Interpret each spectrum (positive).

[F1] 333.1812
120.0810/13 <C8H10N+>
140.1070/62 <C8H14NO+>
140.1433/16 <C9H18N+>
168.1019/43 <C9H14NO2+>
188.1073/27 <C12H14NO+>
188.1433/23 <C13H18N+>
216.1020/16 <C13H14NO2+>
220.1332/34 <C13H18NO2+>
234.1488/100 <C14H20NO2+ (loss of C4H5NO2)>
333.1801/16 <C18H25N2O4+ (precursor)>
Call: C18H25N2O4+; most likely C18H24N2O4 as [M+H]+. No structure assigned. Likely class: Carboxylic acids and derivatives. Confidence 0.95. tR 278 s.

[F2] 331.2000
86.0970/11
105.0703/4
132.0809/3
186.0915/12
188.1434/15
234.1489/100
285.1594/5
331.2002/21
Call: No annotation. tR 287 s.

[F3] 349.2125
86.0970/81 <C5H12N+>
91.0546/7 <C7H7+>
118.0865/6 <C5H12NO2+>
120.0810/100 <C8H10N+>
132.1020/25 <C6H14NO2+>
190.0866/8 <C11H12NO2+>
190.1226/46 <C12H16NO+>
204.1383/53 <C13H18NO+>
218.1176/13 <C13H16NO2+>
232.1332/16 <C14H18NO2+>
Call: C19H29N2O4+; most likely C19H28N2O4 as [M+H]+. No structure assigned. Likely class: Carboxylic acids and derivatives. Confidence 1.00. tR 320 s.

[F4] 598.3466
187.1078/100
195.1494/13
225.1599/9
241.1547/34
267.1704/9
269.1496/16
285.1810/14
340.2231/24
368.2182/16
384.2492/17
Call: Not annotated. tR 285 s.

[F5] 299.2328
86.0969/5 <C5H12N+>
88.0398/3
140.1070/3
140.1433/6 <C9H18N+>
154.1590/17 <C10H20N+>
186.1489/11 <C10H20NO2+>
200.1645/100 <C11H22NO2+ (loss of C5H9NO)>
299.2323/5 <C16H31N2O3+ (precursor)>
Call: Tentative composition C16H31N2O3+. Confidence 0.66. tR 275 s.

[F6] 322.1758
86.0970/56 <C5H12N+>
120.0810/100 <C8H10N+>
129.1024/42 <C6H13N2O+>
157.0972/11 <C7H13N2O2+>
163.0865/35 <C9H11N2O+>
166.0863/9 <C9H12NO2+>
191.0815/9 <C10H11N2O2+>
259.1440/6 <C15H19N2O2+ (loss of CH5NO2)>
279.1702/23 <C15H23N2O3+ (loss of HNCO)>
Call: C16H24N3O4+; most likely C16H23N3O4 as [M+H]+. No structure assigned. Likely class: Carboxylic acids and derivatives. Confidence 1.00. tR 264 s.
Possible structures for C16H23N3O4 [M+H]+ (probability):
- CC(C)CC(NC(N)=O)C(=O)NC(Cc1ccccc1)C(=O)O (in silico): 0.07
- CCC(C)C(NC(N)=O)C(=O)NC(Cc1ccccc1)C(=O)O (in silico): 0.04
- other: 0.89

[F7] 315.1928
86.0970/66 <C5H12N+>
118.0865/100 <C5H12NO2+>
132.1020/14 <C6H14NO2+>
156.1021/6 <C8H14NO2+>
156.1384/10 <C9H18NO+>
170.1176/49 <C9H16NO2+>
184.1333/8 <C10H18NO2+>
198.1489/11 <C11H20NO2+>
241.1370/6
274.1025/12
Call: C15H27N2O5+; most likely C15H26N2O5 as [M+H]+. No structure assigned. Likely class: Carboxylic acids and derivatives. Confidence 0.96. tR 318 s.

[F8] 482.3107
76.0400/26 <C2H6NO2+>
86.0970/36 <C5H12N+>
158.0813/21 <C7H12NO3+>
245.1862/17
307.2418/18 <C23H31+>
335.2369/62 <C24H31O+>
353.2474/22 <C24H33O2+>
367.2228/15
410.2691/40 <C26H36NO3+ (loss of H8O4)>
428.2798/100 <C26H38NO4+ (loss of 3 H2O)>
Call: Tentative composition C26H44NO7+. Likely class: Steroids and steroid derivatives. Confidence 0.76. tR 298 s.

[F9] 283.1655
86.0970/21 <C5H12N+>
110.0604/22 <C6H8NO+>
124.0759/44 <C7H10NO+>
138.0914/28 <C8H12NO+>
166.1227/100 <C10H16NO+>
170.0811/20 <C8H12NO3+>
219.1210/23
237.1313/65
237.1593/20 <C13H21N2O2+ (loss of CH2O2)>
283.1650/46 <C14H23N2O4+ (precursor)>
Call: The ion is C14H23N2O4+. Likely class: Carboxylic acids and derivatives. Confidence 0.99. tR 265 s.

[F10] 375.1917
98.0605/4 <C5H8NO+>
110.0604/24 <C6H8NO+>
166.1227/100 <C10H16NO+>
194.1176/19 <C11H16NO2+>
216.1019/17 <C13H14NO2+>
375.1890/5 <C20H27N2O5+ (precursor)>
Call: C20H27N2O5+; most likely C20H26N2O5 as [M+H]+. No structure assigned. Confidence 0.88. tR 280 s.

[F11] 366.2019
86.0970/16 <C5H12N+>
120.0810/15 <C8H10N+>
166.0863/13 <C9H12NO2+>
179.1180/39 <C10H15N2O+>
193.1337/18 <C11H17N2O+>
207.1127/100 <C11H15N2O2+>
221.1284/38 <C12H17N2O2+>
235.1077/23 <C12H15N2O3+>
320.1969/21 <C17H26N3O3+ (loss of CH2O2)>
366.2015/14 <C18H28N3O5+ (precursor)>
Call: Tentative composition C18H28N3O5+. Confidence 0.51. tR 280 s.

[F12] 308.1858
206.1177/2 <C12H16NO2+>
262.1558/1
272.1644/30 <C17H22NO2+ (loss of 2 H2O)>
290.1749/41 <C17H24NO3+ (loss of H2O)>
308.1855/100 <C17H26NO4+ (precursor)>
Call: C17H26NO4+; most likely C17H25NO4 as [M+H]+. No structure assigned. Confidence 0.91. tR 302 s.

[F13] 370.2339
86.0969/12 <C5H12N+>
98.0604/75 <C5H8NO+>
126.0551/72 <C6H8NO2+>
126.1278/19 <C8H16N+>
140.0706/5 <C7H10NO2+>
143.0815/4 <C6H11N2O2+>
211.1440/100 <C11H19N2O2+>
225.1960/14 <C13H25N2O+>
239.1388/16 <C12H19N2O3+>
253.1910/5 <C14H25N2O2+>
Call: C18H32N3O5+; most likely C18H31N3O5 as [M+H]+. No structure assigned. Likely class: Carboxylic acids and derivatives. Confidence 0.75. tR 247 s.
Possible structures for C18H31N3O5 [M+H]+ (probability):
- CCC(C)C(NC(=O)C1CCCN1C=O)C(=O)NC(CC(C)C)C(=O)O (in silico): 0.06
- CCC(C)C(NC(=O)C(NC(=O)C1CCCN1C=O)C(C)CC)C(=O)O (in silico): 0.06
- other: 0.88

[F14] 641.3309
116.0709/16 <C5H10NO2+>
141.1022/25 <C7H13N2O+>
169.0972/58 <C8H13N2O2+>
240.1706/34 <C12H22N3O2+>
268.1655/19 <C13H22N3O3+>
305.1495/15 <C16H21N2O4+>
356.1605/100 <C19H22N3O4+>
427.1978/89 <C22H27N4O5+>
498.2718/20 <C26H36N5O5+>
526.2665/15 <C27H36N5O6+>
Call: C32H45N6O8+; most likely C32H44N6O8 as [M+H]+. No structure assigned. Confidence 0.96. tR 253 s.

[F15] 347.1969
86.0970/11 <C5H12N+>
136.1121/34 <C9H14N+>
154.1226/8 <C9H16NO+>
188.1069/16 <C12H14NO+>
188.1433/10 <C13H18N+>
216.1019/20 <C13H14NO2+>
230.1175/66 <C14H16NO2+>
234.1487/33 <C14H20NO2+>
329.1858/100 <C19H25N2O3+ (loss of H2O)>
347.1981/15 <C19H27N2O4+ (precursor)>
Call: C19H27N2O4+; most likely C19H26N2O4 as [M+H]+. No structure assigned. Confidence 0.82. tR 282 s.

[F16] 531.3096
126.0221/22 <C2H8NO3S+>
227.1430/21 <C16H19O+>
253.1586/17
317.2263/37
335.2368/100
353.2473/33
460.2515/50 <C26H38NO4S+ (loss of H9NO3)>
478.2622/70 <C26H40NO5S+ (loss of 2 H2O + NH3)>
496.2727/88 <C26H42NO6S+ (loss of H2O + NH3)>
514.2833/18 <C26H44NO7S+ (loss of NH3)>
Call: C26H47N2O7S+; most likely C26H43NO7S as [M+NH4]+. No structure assigned. Likely class: Steroids and steroid derivatives. Confidence 0.98. tR 328 s.
Possible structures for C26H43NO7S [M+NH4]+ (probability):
- 7-oxo-taurodeoxycholate, CC(CCC(=O)NCCS(=O)(=O)O)C1CCC2C3C(=O)CC4CC(O)CCC4(C)C3CC(O)C12C: 0.44
- other: 0.56

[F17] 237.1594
96.0448/7 <C5H6NO+>
123.0554/47 <C6H7N2O+>
124.0394/14 <C6H6NO2+>
135.0553/10 <C7H7N2O+>
173.1072/8 <C11H13N2+ (loss of C2H8O2)>
191.1178/100 <C11H15N2O+ (loss of C2H6O)>
191.1537/15 <C12H19N2+ (loss of CH2O2)>
219.1490/54 <C13H19N2O+ (loss of H2O)>
237.1595/27 <C13H21N2O2+ (precursor)>
Call: The ion is C13H21N2O2+. Confidence 0.99. tR 292 s.

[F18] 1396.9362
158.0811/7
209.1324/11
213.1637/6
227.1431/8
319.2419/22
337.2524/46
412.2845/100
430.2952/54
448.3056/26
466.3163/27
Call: Unassigned. tR 323 s.

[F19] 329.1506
86.0970/16 <C5H12N+>
136.1122/21 <C9H14N+>
158.0924/19
170.0600/31 <C11H8NO+>
175.1191/11
188.0706/100 <C11H10NO2+>
216.0653/76 <C12H10NO3+>
265.1549/25
283.1441/62 <C17H19N2O2+ (loss of CH2O2)>
329.1490/86 <C18H21N2O4+ (precursor)>
Call: C18H21N2O4+; most likely C18H20N2O4 as [M+H]+. No structure assigned. Confidence 0.98. tR 267 s.

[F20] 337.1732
120.0810/3 <C8H10N+>
139.0366/3 <C5H8NaO3+>
140.0682/6 <C5H11NNaO2+>
154.0839/9 <C6H13NNaO2+>
224.0924/3 <C11H14NO4+>
224.1258/21 <C10H19NNaO3+>
238.1050/39 <C10H17NNaO4+ (loss of C5H9NO)>
238.1416/12 <C11H21NNaO3+ (loss of C4H5NO2)>
292.1737/3
337.1728/100 <C15H26N2NaO5+ (precursor)>
Call: C15H26N2NaO5+; most likely C15H26N2O5 as [M+Na]+. No structure assigned. Likely class: Carboxylic acids and derivatives. Confidence 0.99. tR 303 s.
Possible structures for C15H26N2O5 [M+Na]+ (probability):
- CC(C)C(=O)C(=O)NC(C(=O)NC(C(=O)O)C(C)C)C(C)C (in silico): 0.12
- other: 0.88

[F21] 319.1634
86.0971/17 <C5H12N+>
120.0810/18 <C8H10N+>
126.1279/30 <C8H16N+>
172.1332/100 <C9H18NO2+>
173.0598/31 <C11H9O2+>
178.0978/17
206.1174/18 <C12H16NO2+>
260.1256/27 <C13H19NNaO3+ (loss of C2H5NO)>
273.1690/41
319.1641/97 <C15H24N2NaO4+ (precursor)>
Call: The ion is C15H24N2NaO4+. This ion alone may not settle the call. Confidence 0.96. tR 288 s.

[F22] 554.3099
86.0970/49 <C5H12N+>
120.0810/86 <C8H10N+>
128.1072/12 <C7H14NO+>
162.0914/100 <C10H12NO+>
233.1649/39 <C14H21N2O+>
245.1861/17 <C12H25N2O3+>
261.1598/22 <C15H21N2O2+>
275.1754/66 <C16H23N2O2+>
303.1703/31 <C17H23N2O3+>
359.1967/16 <C20H27N2O4+>
Call: C27H44N3O9+; most likely C27H43N3O9 as [M+H]+. No structure assigned. Confidence 0.94. tR 281 s.

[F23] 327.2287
86.0970/8 <C5H12N+>
140.0707/7 <C7H10NO2+>
168.1019/7 <C9H14NO2+>
168.1384/10 <C10H18NO+>
196.0967/5 <C10H14NO3+>
196.1333/73 <C11H18NO2+>
264.1958/23 <C16H26NO2+ (loss of CH5NO2)>
281.2215/10 <C16H29N2O2+ (loss of CH2O2)>
310.2013/100 <C17H28NO4+ (loss of NH3)>
327.2281/68 <C17H31N2O4+ (precursor)>
Call: C17H31N2O4+; most likely C17H30N2O4 as [M+H]+. No structure assigned. Likely class: Carboxylic acids and derivatives. Confidence 0.85. tR 247 s.

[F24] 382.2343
84.0450/5 <C4H6NO+>
110.0968/4 <C7H12N+>
138.0914/61 <C8H12NO+>
140.1070/100 <C8H14NO+>
166.0863/16 <C9H12NO2+>
209.1650/3
217.1548/6 <C10H21N2O3+>
237.1598/55 <C13H21N2O2+>
265.1546/33 <C14H21N2O3+>
Call: Formula only (level 4): ion C19H32N3O5+; adduct uncertain. tR 283 s.

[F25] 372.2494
86.0970/100 <C5H12N+>
114.0916/5 <C6H12NO+>
132.1020/15 <C6H14NO2+>
213.1610/6
231.1704/7 <C11H23N2O3+>
241.1547/21 <C12H21N2O3+>
354.2398/12 <C18H32N3O4+ (loss of H2O)>
Call: Tentative composition C18H34N3O5+. This ion alone may not settle the call. Confidence 0.70. tR 274 s.

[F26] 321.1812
86.0969/52 <C5H12N+>
120.0809/100 <C8H10N+>
128.1070/33 <C7H14NO+>
132.1019/22 <C6H14NO2+>
156.1018/7 <C8H14NO2+>
162.0912/34 <C10H12NO+>
166.0861/38 <C9H12NO2+>
190.0860/7 <C11H12NO2+>
Call: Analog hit: Phe-C6:0 | CCCCCC(=O)NC(Cc1ccccc1)C(=O)O | [M+H]+ | delta +57.0215 | +C2H3NO. Ion C17H25N2O4+, neutral C17H24N2O4. The scaffold is a hypothesis. tR 277 s.

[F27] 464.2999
209.1324/19 <C16H17+>
227.1429/26 <C16H19O+>
235.1481/19 <C18H19+>
317.2263/42 <C24H29+>
319.1652/62
335.2368/100 <C24H31O+>
353.2474/40 <C24H33O2+>
410.2689/29 <C26H36NO3+ (loss of 3 H2O)>
428.2795/38 <C26H38NO4+ (loss of 2 H2O)>
446.2900/30 <C26H40NO5+ (loss of H2O)>
Call: C26H42NO6+; most likely C26H41NO6 as [M+H]+. No structure assigned. Likely class: Steroids and steroid derivatives. Confidence 0.96. tR 304 s.
Possible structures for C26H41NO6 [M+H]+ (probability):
- 7-oxo-glycodeoxycholate, CC(CCC(=O)NCC(=O)O)C1CCC2C3C(=O)CC4CC(O)CCC4(C)C3CC(O)C12C: 0.50
- other: 0.50

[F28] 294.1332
85.0654/11 <C5H9O+>
119.0494/5 <C8H7O+>
123.0443/4
136.0758/100 <C8H10NO+>
147.0440/3
165.0547/23 <C9H9O3+>
182.0813/28 <C9H12NO3+>
248.1279/14 <C14H18NO3+ (loss of CH2O2)>
Call: C15H20NO5+; most likely C15H19NO5 as [M+H]+. No structure assigned. Likely class: Carboxylic acids and derivatives. Confidence 0.98. tR 294 s.

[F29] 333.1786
86.0970/9 <C5H12N+>
174.1278/31 <C12H16N+>
186.1490/12 <C10H20NO2+>
192.1137/11 <C12H16O2+•>
220.1096/8
220.1331/100 <C13H18NO2+>
230.1518/6 <C13H21NNaO+>
274.1412/9 <C14H21NNaO3+ (loss of C2H5NO)>
287.1867/18
333.1802/52 <C16H26N2NaO4+ (precursor)>
Call: The ion is C16H26N2NaO4+. This ion alone may not settle the call. Confidence 0.95. tR 317 s.

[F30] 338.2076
86.0605/8 <C4H8NO+>
86.0969/8 <C5H12N+>
138.0913/58 <C8H12NO+>
140.1069/29 <C8H14NO+>
142.0498/6 <C6H8NO3+>
152.1069/8 <C9H14NO+>
166.0862/6 <C9H12NO2+>
198.1124/24 <C10H16NO3+>
251.1751/5 <C14H23N2O2+ (loss of C3H5NO2)>
297.1807/100 <C15H25N2O4+ (loss of C2H3N)>
Call: The ion is C17H28N3O4+. This ion alone may not settle the call. Confidence 0.97. tR 292 s.

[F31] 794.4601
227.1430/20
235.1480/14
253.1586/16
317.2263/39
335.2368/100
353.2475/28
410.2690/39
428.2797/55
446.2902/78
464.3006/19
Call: Not annotated. tR 301 s.

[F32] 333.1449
128.0621/6
130.0500/9 <C5H8NO3+>
131.0856/24 <C10H11+>
159.0804/21 <C11H11O+>
187.0753/100 <C12H11O2+>
202.0862/4
216.1019/4
270.1122/4
287.1499/4
316.1178/5 <C17H18NO5+ (loss of NH3)>
Call: The ion is C17H21N2O5+. Likely class: Carboxylic acids and derivatives. Confidence 0.98. tR 296 s.

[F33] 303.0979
86.0970/7
120.0810/9 <C8H10N+>
121.0844/5
136.0757/69 <C8H10NO+>
140.0342/10 <C6H6NO3+>
151.0502/11 <C7H7N2O2+>
239.0814/7 <C14H11N2O2+ (loss of CH2O2 + H2O)>
257.0919/100 <C14H13N2O3+ (loss of CH2O2)>
262.1630/11
303.0979/9 <C15H15N2O5+ (precursor)>
Call: C15H15N2O5+; most likely C15H14N2O5 as [M+H]+. No structure assigned. Likely class: Carboxylic acids and derivatives. Confidence 0.86. tR 276 s.
Possible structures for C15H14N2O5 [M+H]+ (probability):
- O=C(NC(Cc1ccc(O)cc1)C(=O)O)c1ncccc1O: 0.34
- O=C(NC(Cc1ccc(O)cc1)C(=O)O)c1cccnc1O (in silico): 0.07
- other: 0.59

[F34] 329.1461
86.0606/3 <C4H8NO+>
86.0970/8 <C5H12N+>
153.1387/8 <C9H17N2+>
170.1178/7 <C9H16NO2+>
170.1539/6 <C10H20NO+>
181.1336/24 <C10H17N2O+>
182.0790/3 <C7H13NNaO3+>
216.0632/54 <C10H11NNaO3+>
227.1391/22 <C11H19N2O3+>
329.1473/100 <C16H22N2NaO4+ (precursor)>
Call: C16H22N2NaO4+; most likely C16H22N2O4 as [M+Na]+. No structure assigned. Likely class: Carboxylic acids and derivatives. Confidence 0.97. tR 292 s.

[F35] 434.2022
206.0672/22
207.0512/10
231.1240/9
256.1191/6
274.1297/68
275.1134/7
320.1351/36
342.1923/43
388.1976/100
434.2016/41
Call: Unknown. tR 291 s.

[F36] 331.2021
86.0970/5 <C5H12N+>
105.0703/4
120.0810/6 <C8H10N+>
138.0914/7 <C8H12NO+>
138.1278/3
188.1435/19 <C13H18N+>
234.1489/100 <C14H20NO2+ (loss of C5H7NO)>
331.2033/14 <C19H27N2O3+ (precursor)>
Call: Formula only (level 4): C19H26N2O3, [M+H]+. tR 248 s.

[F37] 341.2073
86.0970/10 <C5H12N+>
99.0445/5 <C5H7O2+>
128.0708/22 <C6H10NO2+>
136.1121/12 <C9H14N+>
140.0706/4 <C7H10NO2+>
182.1176/100 <C10H16NO2+>
196.1333/40 <C11H18NO2+>
210.1122/6 <C11H16NO3+>
295.2015/26 <C16H27N2O3+ (loss of CH2O2)>
341.2071/12 <C17H29N2O5+ (precursor)>
Call: C17H29N2O5+; most likely C17H28N2O5 as [M+H]+. No structure assigned. Likely class: Carboxylic acids and derivatives. Confidence 0.85. tR 319 s.

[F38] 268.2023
86.0967/56 <C5H12N+>
114.0912/7 <C6H12NO+>
154.1585/9 <C10H20N+>
182.1534/26 <C11H20NO+ (loss of C3H6N2O)>
199.1799/11 <C11H23N2O+ (loss of C3H3NO)>
227.1746/100 <C12H23N2O2+ (loss of C2H3N)>
Call: The ion is C14H26N3O2+. This ion alone may not settle the call. Confidence 0.92. tR 260 s.

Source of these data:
Instrument: Q Exactive
This injection: extract: PPL SPE, not acidified; run type: medium control; medium: iron-supplemented medium
Project: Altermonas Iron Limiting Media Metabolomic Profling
